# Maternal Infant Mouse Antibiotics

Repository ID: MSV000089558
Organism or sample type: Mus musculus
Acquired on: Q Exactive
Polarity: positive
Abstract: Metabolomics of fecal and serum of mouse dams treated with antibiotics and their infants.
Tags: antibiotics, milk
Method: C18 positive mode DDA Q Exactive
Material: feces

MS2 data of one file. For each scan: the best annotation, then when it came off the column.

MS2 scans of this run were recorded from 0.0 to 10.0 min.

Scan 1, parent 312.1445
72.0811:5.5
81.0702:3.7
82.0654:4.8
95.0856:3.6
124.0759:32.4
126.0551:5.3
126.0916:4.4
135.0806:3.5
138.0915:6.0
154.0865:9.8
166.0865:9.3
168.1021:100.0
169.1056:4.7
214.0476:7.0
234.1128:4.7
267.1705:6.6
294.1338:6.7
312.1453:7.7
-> C15H22NO6+; most likely C15H21NO6 as [M+H]+. No structure assigned. It comes off at 2.9 min.
Fragment ions: 72.0811 C4H10N+; 82.0654 C5H8N+; 124.0759 C7H10NO+; 126.0551 C6H8NO2+; 126.0916 C7H12NO+; 138.0915 C8H12NO+; 154.0865 C8H12NO2+; 166.0865 C9H12NO2+; 168.1021 C9H14NO2+; 234.1128 C13H16NO3+; 294.1338 C15H20NO5+; 312.1453 C15H22NO6+ precursor

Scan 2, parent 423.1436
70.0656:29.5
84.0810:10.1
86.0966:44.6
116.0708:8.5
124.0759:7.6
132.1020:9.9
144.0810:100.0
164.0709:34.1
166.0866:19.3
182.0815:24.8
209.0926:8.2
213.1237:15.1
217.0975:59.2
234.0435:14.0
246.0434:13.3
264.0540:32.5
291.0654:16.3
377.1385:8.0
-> Level 4: C16H26N2O9S | [M+H]+. It comes off at 1.9 min.
Fragment ions: 70.0656 C4H8N+; 84.0810 C5H10N+; 86.0966 C5H12N+; 116.0708 C5H10NO2+; 124.0759 C7H10NO+; 132.1020 C6H14NO2+; 144.0810 C10H10N+; 164.0709 C9H10NO2+; 166.0866 C9H12NO2+; 182.0815 C9H12NO3+; 209.0926 C10H13N2O3+; 213.1237 C10H17N2O3+; 217.0975 C12H13N2O2+; 234.0435 C8H12NO5S+; 246.0434 C9H12NO5S+; 264.0540 C9H14NO6S+; 291.0654 C10H15N2O6S+; 377.1385 C15H25N2O7S+

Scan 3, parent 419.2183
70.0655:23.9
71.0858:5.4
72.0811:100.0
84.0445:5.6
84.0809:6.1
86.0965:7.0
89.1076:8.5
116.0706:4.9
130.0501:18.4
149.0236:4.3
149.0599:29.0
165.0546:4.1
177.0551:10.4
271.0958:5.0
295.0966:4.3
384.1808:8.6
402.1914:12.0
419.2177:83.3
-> Best formula C22H30N2O6 as [M+H]+; not identified further. It comes off at 2.0 min.
Fragment ions: 70.0655 C4H8N+; 71.0858 C5H11+; 72.0811 C4H10N+; 84.0445 C4H6NO+; 84.0809 C5H10N+; 86.0965 C5H12N+; 89.1076 C4H13N2+; 116.0706 C5H10NO2+; 130.0501 C5H8NO3+; 149.0236 C8H5O3+; 149.0599 C9H9O2+; 165.0546 C9H9O3+; 177.0551 C10H9O3+; 384.1808 C22H26NO5+; 402.1914 C22H28NO6+; 419.2177 C22H31N2O6+ precursor

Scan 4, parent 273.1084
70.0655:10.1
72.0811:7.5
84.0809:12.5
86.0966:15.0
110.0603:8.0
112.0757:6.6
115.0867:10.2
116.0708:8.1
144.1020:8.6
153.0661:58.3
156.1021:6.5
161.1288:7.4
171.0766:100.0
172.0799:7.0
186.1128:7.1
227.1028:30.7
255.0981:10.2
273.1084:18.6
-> C11H17N2O6+; most likely C11H16N2O6 as [M+H]+. No structure assigned. It comes off at 0.7 min.
Fragment ions: 70.0655 C4H8N+; 72.0811 C4H10N+; 84.0809 C5H10N+; 86.0966 C5H12N+; 110.0603 C6H8NO+; 112.0757 C6H10NO+; 115.0867 C5H11N2O+; 116.0708 C5H10NO2+; 144.1020 C7H14NO2+; 153.0661 C7H9N2O2+; 156.1021 C8H14NO2+; 171.0766 C7H11N2O3+; 186.1128 C9H16NO3+; 227.1028 C10H15N2O4+; 255.0981 C11H15N2O5+; 273.1084 C11H17N2O6+ precursor

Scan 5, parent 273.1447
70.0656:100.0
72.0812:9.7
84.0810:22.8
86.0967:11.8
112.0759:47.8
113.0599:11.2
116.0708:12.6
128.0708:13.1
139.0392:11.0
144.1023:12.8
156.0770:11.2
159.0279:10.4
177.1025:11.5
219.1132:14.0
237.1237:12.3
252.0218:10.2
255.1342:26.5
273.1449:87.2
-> C12H21N2O5+; most likely C12H20N2O5 as [M+H]+. No structure assigned. Likely class: Carboxylic acids and derivatives. It comes off at 0.4 min.
Fragment ions: 70.0656 C4H8N+; 72.0812 C4H10N+; 84.0810 C5H10N+; 86.0967 C5H12N+; 112.0759 C6H10NO+; 113.0599 C6H9O2+; 116.0708 C5H10NO2+; 128.0708 C6H10NO2+; 139.0392 C7H7O3+; 144.1023 C7H14NO2+; 177.1025 C10H13N2O+; 219.1132 C12H15N2O2+; 237.1237 C12H17N2O3+; 255.1342 C12H19N2O4+; 273.1449 C12H21N2O5+ precursor

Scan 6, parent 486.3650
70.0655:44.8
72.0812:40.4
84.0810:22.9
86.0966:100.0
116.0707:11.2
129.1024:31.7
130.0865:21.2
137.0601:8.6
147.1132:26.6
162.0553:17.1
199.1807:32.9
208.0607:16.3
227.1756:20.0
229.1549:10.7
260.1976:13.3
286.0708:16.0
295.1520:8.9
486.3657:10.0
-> C24H48N5O5+; most likely C24H47N5O5 as [M+H]+. No structure assigned. Likely class: Polypeptides. It comes off at 2.3 min.
Possible structures for C24H47N5O5 [M+H]+ (probability): CCC(C)C(N)C(=O)NC(C(=O)NC(C(=O)NC(CCCCN)C(=O)O)C(C)CC)C(C)CC (in silico) (8%); CCC(C)C(N)C(=O)NC(C(=O)NC(CC(C)C)C(=O)NC(CCCCN)C(=O)O)C(C)CC (in silico) (3%); not listed (89%)
Fragment ions: 70.0655 C4H8N+; 72.0812 C4H10N+; 84.0810 C5H10N+; 86.0966 C5H12N+; 116.0707 C5H10NO2+; 129.1024 C6H13N2O+; 130.0865 C6H12NO2+; 137.0601 C8H9O2+; 147.1132 C6H15N2O2+; 162.0553 C9H8NO2+; 199.1807 C11H23N2O+; 208.0607 C10H10NO4+; 227.1756 C12H23N2O2+; 229.1549 C11H21N2O3+; 260.1976 C12H26N3O3+; 486.3657 C24H48N5O5+ precursor

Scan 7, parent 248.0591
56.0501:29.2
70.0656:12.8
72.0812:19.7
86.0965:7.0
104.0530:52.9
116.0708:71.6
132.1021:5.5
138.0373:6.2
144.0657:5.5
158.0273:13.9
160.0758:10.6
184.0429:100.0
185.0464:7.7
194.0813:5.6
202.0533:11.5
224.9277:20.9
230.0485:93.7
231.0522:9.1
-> C9H14NO5S+; most likely C9H13NO5S as [M+H]+. No structure assigned. Likely class: Carboxylic acids and derivatives. It comes off at 0.6 min.
Possible structures for C9H13NO5S [M+H]+ (probability): CSCCC(NC(=O)C=CC(=O)O)C(=O)O (33%); C=C(C(=O)O)C(=O)NC(CCSC)C(=O)O (in silico) (4%); not listed (63%)
Fragment ions: 56.0501 C3H6N+; 70.0656 C4H8N+; 72.0812 C4H10N+; 86.0965 C5H12N+; 104.0530 C4H10NS+; 116.0708 C5H10NO2+; 132.1021 C6H14NO2+; 138.0373 C7H8NS+; 144.0657 C6H10NO3+; 158.0273 C6H8NO2S+; 184.0429 C8H10NO2S+; 202.0533 C8H12NO3S+; 230.0485 C9H12NO4S+

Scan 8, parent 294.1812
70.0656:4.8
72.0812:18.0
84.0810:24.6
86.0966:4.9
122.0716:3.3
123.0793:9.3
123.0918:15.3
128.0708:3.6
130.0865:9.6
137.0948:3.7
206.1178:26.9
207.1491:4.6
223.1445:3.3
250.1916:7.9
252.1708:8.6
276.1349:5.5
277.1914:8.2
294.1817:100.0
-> Ion formula C15H24N3O3+; adduct and structure open. This ion alone may not settle the call. It comes off at 0.5 min.
Fragment ions: 70.0656 C4H8N+; 72.0812 C4H10N+; 84.0810 C5H10N+; 86.0966 C5H12N+; 122.0716 C6H8N3+; 123.0793 C6H9N3+•; 123.0918 C7H11N2+; 128.0708 C6H10NO2+; 130.0865 C6H12NO2+; 137.0948 C7H11N3+•; 206.1178 C12H16NO2+; 207.1491 C12H19N2O+; 223.1445 C12H19N2O2+; 250.1916 C14H24N3O+; 252.1708 C13H22N3O2+; 294.1817 C15H24N3O3+ precursor

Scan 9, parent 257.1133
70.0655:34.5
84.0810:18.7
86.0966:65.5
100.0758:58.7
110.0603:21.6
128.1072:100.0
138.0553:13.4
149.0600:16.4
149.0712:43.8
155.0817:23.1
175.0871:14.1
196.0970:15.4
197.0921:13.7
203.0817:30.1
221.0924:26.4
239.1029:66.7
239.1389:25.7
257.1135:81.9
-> C11H17N2O5+; most likely C11H16N2O5 as [M+H]+. No structure assigned. It comes off at 0.5 min.
Fragment ions: 70.0655 C4H8N+; 84.0810 C5H10N+; 86.0966 C5H12N+; 100.0758 C5H10NO+; 110.0603 C6H8NO+; 128.1072 C7H14NO+; 138.0553 C7H8NO2+; 149.0600 C9H9O2+; 149.0712 C8H9N2O+; 155.0817 C7H11N2O2+; 175.0871 C10H11N2O+; 196.0970 C10H14NO3+; 197.0921 C9H13N2O3+; 203.0817 C11H11N2O2+; 221.0924 C11H13N2O3+; 239.1029 C11H15N2O4+; 257.1135 C11H17N2O5+ precursor

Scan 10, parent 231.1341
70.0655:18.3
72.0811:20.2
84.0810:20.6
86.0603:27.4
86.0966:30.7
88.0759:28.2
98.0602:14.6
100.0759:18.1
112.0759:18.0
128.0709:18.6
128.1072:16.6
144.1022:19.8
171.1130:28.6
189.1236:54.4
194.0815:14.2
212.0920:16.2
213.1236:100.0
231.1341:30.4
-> Ion formula C10H19N2O4+; adduct and structure open. It comes off at 0.4 min.
Fragment ions: 70.0655 C4H8N+; 72.0811 C4H10N+; 84.0810 C5H10N+; 86.0603 C4H8NO+; 86.0966 C5H12N+; 88.0759 C4H10NO+; 98.0602 C5H8NO+; 100.0759 C5H10NO+; 112.0759 C6H10NO+; 128.0709 C6H10NO2+; 128.1072 C7H14NO+; 144.1022 C7H14NO2+; 171.1130 C8H15N2O2+; 189.1236 C8H17N2O3+; 213.1236 C10H17N2O3+; 231.1341 C10H19N2O4+ precursor

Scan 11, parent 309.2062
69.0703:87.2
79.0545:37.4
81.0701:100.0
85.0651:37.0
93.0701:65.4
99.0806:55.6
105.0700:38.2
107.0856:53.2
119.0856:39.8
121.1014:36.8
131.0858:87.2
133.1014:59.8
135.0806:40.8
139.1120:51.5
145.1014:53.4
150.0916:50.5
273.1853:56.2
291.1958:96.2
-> Ion formula C18H29O4+; adduct and structure open. It comes off at 2.6 min.
Fragment ions: 69.0703 C5H9+; 79.0545 C6H7+; 81.0701 C6H9+; 85.0651 C5H9O+; 93.0701 C7H9+; 99.0806 C6H11O+; 105.0700 C8H9+; 107.0856 C8H11+; 119.0856 C9H11+; 131.0858 C10H11+; 133.1014 C10H13+; 135.0806 C9H11O+; 139.1120 C9H15O+; 145.1014 C11H13+; 273.1853 C18H25O2+; 291.1958 C18H27O3+

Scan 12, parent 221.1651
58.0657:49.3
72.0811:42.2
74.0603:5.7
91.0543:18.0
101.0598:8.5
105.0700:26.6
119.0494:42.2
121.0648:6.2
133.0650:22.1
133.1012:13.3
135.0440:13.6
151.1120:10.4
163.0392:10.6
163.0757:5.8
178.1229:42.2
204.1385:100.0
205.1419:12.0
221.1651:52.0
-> Tentative composition C13H21N2O+. It comes off at 2.0 min.
Fragment ions: 58.0657 C3H8N+; 72.0811 C4H10N+; 74.0603 C3H8NO+; 91.0543 C7H7+; 105.0700 C8H9+; 119.0494 C8H7O+; 121.0648 C8H9O+; 133.0650 C9H9O+; 133.1012 C10H13+; 151.1120 C10H15O+; 178.1229 C11H16NO+; 204.1385 C13H18NO+; 221.1651 C13H21N2O+ precursor

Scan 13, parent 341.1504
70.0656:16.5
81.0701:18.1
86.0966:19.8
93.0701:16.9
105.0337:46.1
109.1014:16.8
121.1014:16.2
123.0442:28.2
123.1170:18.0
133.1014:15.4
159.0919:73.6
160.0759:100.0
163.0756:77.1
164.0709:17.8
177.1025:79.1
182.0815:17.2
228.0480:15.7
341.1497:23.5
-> C19H21N2O4+; most likely C19H20N2O4 as [M+H]+. No structure assigned. It comes off at 2.8 min.
Possible structures for C19H20N2O4 [M+H]+ (probability): O=C(CCc1ccc(O)c(O)c1)NCCc1c[nH]c2ccc(O)cc12 (45%); O=C(CCc1ccc(O)c(O)c1)NCCc1c[nH]c2c(O)cccc12 (6%); not listed (49%)
Fragment ions: 70.0656 C4H8N+; 81.0701 C6H9+; 86.0966 C5H12N+; 93.0701 C7H9+; 105.0337 C7H5O+; 109.1014 C8H13+; 123.0442 C7H7O2+; 123.1170 C9H15+; 133.1014 C10H13+; 159.0919 C10H11N2+; 160.0759 C10H10NO+; 163.0756 C10H11O2+; 164.0709 C9H10NO2+; 177.1025 C10H13N2O+; 182.0815 C9H12NO3+; 341.1497 C19H21N2O4+ precursor

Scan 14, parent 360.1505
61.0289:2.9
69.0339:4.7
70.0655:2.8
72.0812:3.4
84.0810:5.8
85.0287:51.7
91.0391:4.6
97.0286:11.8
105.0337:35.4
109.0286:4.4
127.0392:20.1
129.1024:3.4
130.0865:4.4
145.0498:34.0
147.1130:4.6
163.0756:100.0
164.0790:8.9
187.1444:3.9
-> C12H26NO11+; most likely C12H22O11 as [M+NH4]+. No structure assigned. It comes off at 0.3 min.
Fragment ions: 69.0339 C4H5O+; 85.0287 C4H5O2+; 91.0391 C3H7O3+; 97.0286 C5H5O2+; 105.0337 C7H5O+; 109.0286 C6H5O2+; 127.0392 C6H7O3+; 145.0498 C6H9O4+; 163.0756 C10H11O2+

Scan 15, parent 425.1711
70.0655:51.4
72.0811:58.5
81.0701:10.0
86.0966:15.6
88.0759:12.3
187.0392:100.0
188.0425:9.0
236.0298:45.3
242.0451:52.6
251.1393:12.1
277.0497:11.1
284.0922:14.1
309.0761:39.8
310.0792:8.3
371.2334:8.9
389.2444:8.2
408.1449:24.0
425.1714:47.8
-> Formula C23H24N2O6 ([M+H]+), rings plus double bonds: 13. No structure assigned. It comes off at 2.3 min.
Fragment ions: 70.0655 C4H8N+; 72.0811 C4H10N+; 81.0701 C6H9+; 86.0966 C5H12N+; 88.0759 C4H10NO+; 187.0392 C11H7O3+; 242.0451 C13H8NO4+; 251.1393 C13H19N2O3+; 277.0497 C17H9O4+; 284.0922 C16H14NO4+; 309.0761 C18H13O5+; 408.1449 C23H22NO6+; 425.1714 C23H25N2O6+ precursor

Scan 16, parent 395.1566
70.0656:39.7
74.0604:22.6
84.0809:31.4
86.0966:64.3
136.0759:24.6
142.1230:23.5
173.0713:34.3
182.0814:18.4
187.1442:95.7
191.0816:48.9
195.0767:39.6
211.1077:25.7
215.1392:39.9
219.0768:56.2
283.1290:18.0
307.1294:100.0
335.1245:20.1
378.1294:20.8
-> Ion formula C17H23N4O7+; adduct and structure open. It comes off at 2.1 min.
Fragment ions: 70.0656 C4H8N+; 74.0604 C3H8NO+; 84.0809 C5H10N+; 86.0966 C5H12N+; 136.0759 C8H10NO+; 142.1230 C8H16NO+; 173.0713 C10H9N2O+; 182.0814 C9H12NO3+; 187.1442 C9H19N2O2+; 191.0816 C10H11N2O2+; 195.0767 C9H11N2O3+; 211.1077 C10H15N2O3+; 215.1392 C10H19N2O3+; 219.0768 C11H11N2O3+; 283.1290 C13H19N2O5+; 307.1294 C15H19N2O5+; 335.1245 C16H19N2O6+; 378.1294 C17H20N3O7+

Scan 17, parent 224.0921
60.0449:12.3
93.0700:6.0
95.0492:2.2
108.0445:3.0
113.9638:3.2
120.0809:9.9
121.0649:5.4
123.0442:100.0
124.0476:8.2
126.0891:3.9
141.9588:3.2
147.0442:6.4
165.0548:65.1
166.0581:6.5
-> C11H14NO4+; most likely C11H13NO4 as [M+H]+. No structure assigned. It comes off at 0.7 min.
Possible structures for C11H13NO4 [M+H]+ (probability): 3-acetamido-3-(4-hydroxyphenyl)propanoic acid, CC(=O)NC(CC(=O)O)c1ccc(O)cc1 (in silico) (12%); not listed (88%)
Fragment ions: 60.0449 C2H6NO+; 93.0700 C7H9+; 120.0809 C8H10N+; 121.0649 C8H9O+; 123.0442 C7H7O2+; 147.0442 C9H7O2+; 165.0548 C9H9O3+

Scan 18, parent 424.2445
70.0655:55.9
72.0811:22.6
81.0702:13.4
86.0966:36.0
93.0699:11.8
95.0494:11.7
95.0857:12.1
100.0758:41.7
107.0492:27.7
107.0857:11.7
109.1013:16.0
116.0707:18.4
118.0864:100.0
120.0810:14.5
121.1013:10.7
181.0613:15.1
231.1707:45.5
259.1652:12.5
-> C21H34N3O6+; most likely C21H33N3O6 as [M+H]+. No structure assigned. Likely class: Carboxylic acids and derivatives. It comes off at 2.6 min.
Fragment ions: 70.0655 C4H8N+; 72.0811 C4H10N+; 81.0702 C6H9+; 86.0966 C5H12N+; 93.0699 C7H9+; 95.0494 C6H7O+; 95.0857 C7H11+; 100.0758 C5H10NO+; 107.0492 C7H7O+; 107.0857 C8H11+; 109.1013 C8H13+; 116.0707 C5H10NO2+; 118.0864 C5H12NO2+; 120.0810 C8H10N+; 181.0613 C8H9N2O3+; 231.1707 C11H23N2O3+; 259.1652 C12H23N2O4+

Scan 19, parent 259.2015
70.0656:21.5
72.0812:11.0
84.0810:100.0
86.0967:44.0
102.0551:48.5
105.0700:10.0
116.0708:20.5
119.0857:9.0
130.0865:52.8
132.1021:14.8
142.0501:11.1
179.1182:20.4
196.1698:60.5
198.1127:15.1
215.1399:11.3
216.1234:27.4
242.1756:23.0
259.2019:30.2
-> C13H27N2O3+; most likely C13H26N2O3 as [M+H]+. No structure assigned. Likely class: Carboxylic acids and derivatives. It comes off at 0.9 min.
Fragment ions: 70.0656 C4H8N+; 72.0812 C4H10N+; 84.0810 C5H10N+; 86.0967 C5H12N+; 102.0551 C4H8NO2+; 105.0700 C8H9+; 116.0708 C5H10NO2+; 119.0857 C9H11+; 130.0865 C6H12NO2+; 132.1021 C6H14NO2+; 142.0501 C6H8NO3+; 179.1182 C10H15N2O+; 196.1698 C12H22NO+; 215.1399 C10H19N2O3+; 242.1756 C13H24NO3+; 259.2019 C13H27N2O3+ precursor

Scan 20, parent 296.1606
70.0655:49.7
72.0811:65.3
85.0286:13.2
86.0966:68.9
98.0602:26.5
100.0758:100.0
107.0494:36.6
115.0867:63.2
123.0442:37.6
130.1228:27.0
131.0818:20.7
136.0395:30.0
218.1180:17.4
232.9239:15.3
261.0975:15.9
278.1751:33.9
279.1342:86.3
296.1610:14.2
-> Ion formula C14H22N3O4+; adduct and structure open. It comes off at 1.3 min.
Fragment ions: 70.0655 C4H8N+; 72.0811 C4H10N+; 85.0286 C4H5O2+; 86.0966 C5H12N+; 98.0602 C5H8NO+; 100.0758 C5H10NO+; 107.0494 C7H7O+; 115.0867 C5H11N2O+; 123.0442 C7H7O2+; 130.1228 C7H16NO+; 131.0818 C5H11N2O2+; 136.0395 C7H6NO2+; 218.1180 C13H16NO2+; 279.1342 C14H19N2O4+; 296.1610 C14H22N3O4+ precursor

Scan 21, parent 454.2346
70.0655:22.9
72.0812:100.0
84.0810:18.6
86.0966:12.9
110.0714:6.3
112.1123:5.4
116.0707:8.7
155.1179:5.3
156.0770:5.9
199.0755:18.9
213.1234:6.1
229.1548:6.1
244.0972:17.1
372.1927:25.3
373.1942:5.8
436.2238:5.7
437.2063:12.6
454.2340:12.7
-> Tentative composition C25H32N3O5+. It comes off at 2.2 min.
Fragment ions: 70.0655 C4H8N+; 72.0812 C4H10N+; 84.0810 C5H10N+; 86.0966 C5H12N+; 110.0714 C5H8N3+; 112.1123 C7H14N+; 116.0707 C5H10NO2+; 155.1179 C8H15N2O+; 156.0770 C6H10N3O2+; 199.0755 C13H11O2+; 213.1234 C10H17N2O3+; 229.1548 C11H21N2O3+; 244.0972 C14H14NO3+; 372.1927 C20H26N3O4+; 436.2238 C25H30N3O4+; 454.2340 C25H32N3O5+ precursor

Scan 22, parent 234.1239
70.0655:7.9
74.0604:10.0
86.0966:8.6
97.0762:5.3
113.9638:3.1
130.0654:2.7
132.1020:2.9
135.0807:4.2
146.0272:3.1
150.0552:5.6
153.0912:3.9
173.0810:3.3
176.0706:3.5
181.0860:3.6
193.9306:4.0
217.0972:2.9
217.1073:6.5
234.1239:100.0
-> C12H16N3O2+; most likely C12H15N3O2 as [M+H]+. No structure assigned. It comes off at 0.7 min.
Fragment ions: 70.0655 C4H8N+; 74.0604 C3H8NO+; 86.0966 C5H12N+; 97.0762 C5H9N2+; 130.0654 C9H8N+; 135.0807 C9H11O+; 150.0552 C8H8NO2+; 153.0912 C9H13O2+; 176.0706 C10H10NO2+; 217.0972 C12H13N2O2+; 234.1239 C12H16N3O2+ precursor

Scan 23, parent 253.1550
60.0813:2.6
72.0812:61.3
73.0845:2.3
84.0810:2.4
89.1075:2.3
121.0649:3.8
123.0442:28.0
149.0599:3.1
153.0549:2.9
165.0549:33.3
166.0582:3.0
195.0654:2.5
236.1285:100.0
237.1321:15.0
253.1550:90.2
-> Ion formula C13H21N2O3+; adduct and structure open. Likely class: Phenols. It comes off at 0.5 min.
Fragment ions: 72.0812 C4H10N+; 123.0442 C7H7O2+; 165.0549 C9H9O3+; 236.1285 C13H18NO3+; 253.1550 C13H21N2O3+ precursor

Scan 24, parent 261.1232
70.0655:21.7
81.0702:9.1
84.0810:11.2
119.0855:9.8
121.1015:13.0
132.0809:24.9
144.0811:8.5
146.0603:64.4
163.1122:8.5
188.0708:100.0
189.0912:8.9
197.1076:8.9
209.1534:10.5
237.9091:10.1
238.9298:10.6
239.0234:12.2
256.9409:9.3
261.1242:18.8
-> C14H17N2O3+; most likely C14H16N2O3 as [M+H]+. No structure assigned. It comes off at 1.5 min.
Possible structures for C14H16N2O3 [M+H]+ (probability): 3-(1H-indol-3-yl)-2-(2-oxopropylamino)propanoic acid, CC(=O)CNC(Cc1c[nH]c2ccccc12)C(=O)O (23%); 3-(1H-indol-3-yl)-2-(propanoylamino)propanoic acid, CCC(=O)NC(Cc1c[nH]c2ccccc12)C(=O)O (in silico) (3%); not listed (74%)
Fragment ions: 70.0655 C4H8N+; 81.0702 C6H9+; 84.0810 C5H10N+; 119.0855 C9H11+; 132.0809 C9H10N+; 144.0811 C10H10N+; 146.0603 C9H8NO+; 163.1122 C11H15O+; 188.0708 C11H10NO2+; 189.0912 C12H13O2+; 197.1076 C13H13N2+; 261.1242 C14H17N2O3+ precursor

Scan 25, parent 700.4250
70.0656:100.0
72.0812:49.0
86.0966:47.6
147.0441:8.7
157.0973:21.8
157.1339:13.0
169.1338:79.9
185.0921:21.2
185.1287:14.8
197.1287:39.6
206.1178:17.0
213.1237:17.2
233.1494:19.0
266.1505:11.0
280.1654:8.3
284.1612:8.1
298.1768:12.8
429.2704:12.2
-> C32H58N7O10+; most likely C32H57N7O10 as [M+H]+. No structure assigned. It comes off at 2.8 min.
Fragment ions: 70.0656 C4H8N+; 72.0812 C4H10N+; 86.0966 C5H12N+; 147.0441 C9H7O2+; 157.0973 C7H13N2O2+; 157.1339 C8H17N2O+; 169.1338 C9H17N2O+; 185.0921 C8H13N2O3+; 185.1287 C9H17N2O2+; 197.1287 C10H17N2O2+; 206.1178 C12H16NO2+; 213.1237 C10H17N2O3+; 233.1494 C10H21N2O4+; 266.1505 C13H20N3O3+; 280.1654 C14H22N3O3+; 284.1612 C13H22N3O4+; 298.1768 C14H24N3O4+

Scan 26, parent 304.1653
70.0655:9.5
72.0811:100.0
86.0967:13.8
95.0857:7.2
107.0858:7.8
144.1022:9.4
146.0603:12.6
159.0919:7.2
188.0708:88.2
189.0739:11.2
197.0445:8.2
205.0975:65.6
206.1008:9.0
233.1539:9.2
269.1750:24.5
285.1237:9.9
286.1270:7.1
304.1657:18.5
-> C16H21N3O3, [M+H]+: Val-trp or an isomer (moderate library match). CC(C)C(N)C(=O)NC(Cc1c[nH]c2ccccc12)C(=O)O. Class: Organic acids and derivatives / Carboxylic acids and derivatives. It comes off at 2.3 min.
Fragment ions: 70.0655 C4H8N+; 72.0811 C4H10N+; 86.0967 C5H12N+; 144.1022 C7H14NO2+; 146.0603 C9H8NO+; 159.0919 C10H11N2+; 188.0708 C11H10NO2+; 205.0975 C11H13N2O2+; 304.1657 C16H22N3O3+ precursor

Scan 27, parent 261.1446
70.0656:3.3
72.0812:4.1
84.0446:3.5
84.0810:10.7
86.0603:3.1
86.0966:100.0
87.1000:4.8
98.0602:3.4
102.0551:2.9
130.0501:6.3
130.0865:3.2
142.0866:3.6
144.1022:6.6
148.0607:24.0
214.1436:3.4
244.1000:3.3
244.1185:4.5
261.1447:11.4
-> Formula C11H20N2O5, ion [M+H]+. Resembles Leu-Glu (CC(C)CC(N)C(=O)NC(CCC(=O)O)C(=O)O) but not peak for peak; possibly an isomer. Belongs to Carboxylic acids and derivatives. It comes off at 0.4 min.
Fragment ions: 70.0656 C4H8N+; 72.0812 C4H10N+; 84.0446 C4H6NO+; 84.0810 C5H10N+; 86.0966 C5H12N+; 102.0551 C4H8NO2+; 130.0501 C5H8NO3+; 130.0865 C6H12NO2+; 148.0607 C5H10NO4+; 261.1447 C11H21N2O5+ precursor
